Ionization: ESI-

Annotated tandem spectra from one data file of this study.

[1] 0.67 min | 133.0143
133.0146/1.00 = precursor;115.0039/0.71 = C4H3O4-;71.0139/0.27 = C3H3O2-;72.9932/0.08 = C2HO3-
Result: Composition C4H5O5-; not identified further. Likely class: Hydroxy acids and derivatives. (p = 1.00)

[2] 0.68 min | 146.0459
111.0088/1.00 = C5H3O3-;117.0194/0.34 = C4H5O4-;128.0354/0.33 = C5H6NO3-;129.0193/0.23 = C5H5O4-;96.9696/0.16;146.0459/0.10 = precursor;87.0086/0.09 = C3H3O3-;133.0142/0.09;96.9601/0.09;85.0294/0.07 = C4H5O2-
Result: Likely formula C5H9NO4 ([M-H]-, ion C5H8NO4-). (p = 0.77).
Structure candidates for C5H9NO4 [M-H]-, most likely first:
  threo-beta-Methylaspartic acid, CC(C(=O)O)C(N)C(=O)O: 0.08
  5-Hydroxy-4-oxo-norvaline, NC(CC(=O)CO)C(=O)O: 0.07
  not listed: 0.85

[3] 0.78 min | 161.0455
161.0456/1.00 = precursor;99.0452/0.72 = C5H7O2-;57.0347/0.58 = C3H5O-;101.0245/0.28 = C4H5O3-;59.0139/0.14 = C2H3O2-
Result: Composition C6H9O5-; not identified further. Likely class: Fatty Acyls. (p = 1.00)

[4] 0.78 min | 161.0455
161.0456/1.00 = precursor;99.0452/0.70 = C5H7O2-;57.0346/0.57 = C3H5O-;101.0244/0.27 = C4H5O3-;59.0139/0.15 = C2H3O2-
Result: Composition C6H9O5-; not identified further. (p = 1.00)

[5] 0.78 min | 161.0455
161.0455/1.00 = precursor;99.0452/0.75 = C5H7O2-;57.0346/0.60 = C3H5O-;101.0244/0.27 = C4H5O3-;59.0139/0.14 = C2H3O2-
Result: Composition C6H9O5-; not identified further. Likely class: Fatty Acyls. (p = 1.00)

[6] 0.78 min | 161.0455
161.0456/1.00 = precursor;99.0452/0.74 = C5H7O2-;57.0346/0.58 = C3H5O-;101.0244/0.28 = C4H5O3-;59.0139/0.15 = C2H3O2-
Result: Composition C6H9O5-; not identified further. (p = 1.00)

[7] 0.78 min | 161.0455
161.0453/1.00 = precursor;99.0452/0.74 = C5H7O2-;57.0347/0.60 = C3H5O-;101.0245/0.29 = C4H5O3-;59.0139/0.18 = C2H3O2-
Result: Composition C6H9O5-; not identified further. Likely class: Fatty Acyls. (p = 1.00)

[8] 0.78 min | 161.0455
161.0453/1.00 = precursor;99.0452/0.66 = C5H7O2-;57.0347/0.54 = C3H5O-;101.0245/0.25 = C4H5O3-;59.0139/0.17 = C2H3O2-
Result: Composition C6H9O5-; not identified further. Likely class: Fatty Acyls. (p = 1.00)

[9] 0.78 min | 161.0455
161.0453/1.00 = precursor;99.0452/0.73 = C5H7O2-;57.0346/0.63 = C3H5O-;101.0244/0.28 = C4H5O3-;59.0139/0.18 = C2H3O2-
Result: Composition C6H9O5-; not identified further. (p = 1.00)

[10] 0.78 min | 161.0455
161.0453/1.00 = precursor;99.0452/0.68 = C5H7O2-;57.0346/0.56 = C3H5O-;101.0245/0.27 = C4H5O3-;59.0139/0.19 = C2H3O2-
Result: Composition C6H9O5-; not identified further. Likely class: Fatty Acyls. (p = 1.00)

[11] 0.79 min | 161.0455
57.0347/1.00 = C3H5O-;99.0452/0.60 = C5H7O2-;161.0456/0.35 = precursor;59.0139/0.25 = C2H3O2-;101.0244/0.21 = C4H5O3-
Result: Composition C6H9O5-; not identified further. (p = 1.00)

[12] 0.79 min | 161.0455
57.0346/1.00 = C3H5O-;99.0452/0.59 = C5H7O2-;161.0455/0.37 = precursor;59.0139/0.25 = C2H3O2-;101.0244/0.23 = C4H5O3-
Result: Composition C6H9O5-; not identified further. (p = 1.00)

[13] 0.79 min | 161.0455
57.0346/1.00 = C3H5O-;99.0451/0.56 = C5H7O2-;161.0455/0.29 = precursor;59.0139/0.26 = C2H3O2-;101.0244/0.20 = C4H5O3-
Result: Composition C6H9O5-; not identified further. (p = 1.00)

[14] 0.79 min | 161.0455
57.0346/1.00 = C3H5O-;99.0451/0.57 = C5H7O2-;161.0452/0.31 = precursor;59.0138/0.26 = C2H3O2-;101.0244/0.20 = C4H5O3-
Result: Composition C6H9O5-; not identified further. (p = 1.00)

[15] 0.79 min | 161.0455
57.0347/1.00 = C3H5O-;99.0452/0.58 = C5H7O2-;161.0453/0.32 = precursor;59.0139/0.26 = C2H3O2-;101.0244/0.20 = C4H5O3-
Result: Composition C6H9O5-; not identified further. Likely class: Fatty Acyls. (p = 1.00)

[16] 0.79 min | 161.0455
57.0347/1.00 = C3H5O-;99.0452/0.54 = C5H7O2-;161.0454/0.31 = precursor;59.0139/0.29 = C2H3O2-;101.0245/0.21 = C4H5O3-
Result: Composition C6H9O5-; not identified further. Likely class: Fatty Acyls. (p = 1.00)

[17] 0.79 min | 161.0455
57.0347/1.00 = C3H5O-;99.0453/0.59 = C5H7O2-;161.0454/0.36 = precursor;59.0139/0.29 = C2H3O2-;101.0245/0.21 = C4H5O3-
Result: Composition C6H9O5-; not identified further. (p = 1.00)

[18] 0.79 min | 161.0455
57.0347/1.00 = C3H5O-;99.0452/0.56 = C5H7O2-;161.0456/0.34 = precursor;59.0139/0.30 = C2H3O2-;101.0245/0.21 = C4H5O3-
Result: Composition C6H9O5-; not identified further. (p = 1.00)

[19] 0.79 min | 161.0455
161.0456/1.00 = precursor;99.0452/0.83 = C5H7O2-;57.0347/0.71 = C3H5O-;101.0244/0.33 = C4H5O3-;59.0139/0.16 = C2H3O2-
Result: Composition C6H9O5-; not identified further. Likely class: Fatty Acyls. (p = 1.00)

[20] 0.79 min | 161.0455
161.0455/1.00 = precursor;99.0451/0.75 = C5H7O2-;57.0346/0.58 = C3H5O-;101.0244/0.27 = C4H5O3-;59.0139/0.14 = C2H3O2-
Result: Composition C6H9O5-; not identified further. (p = 1.00)
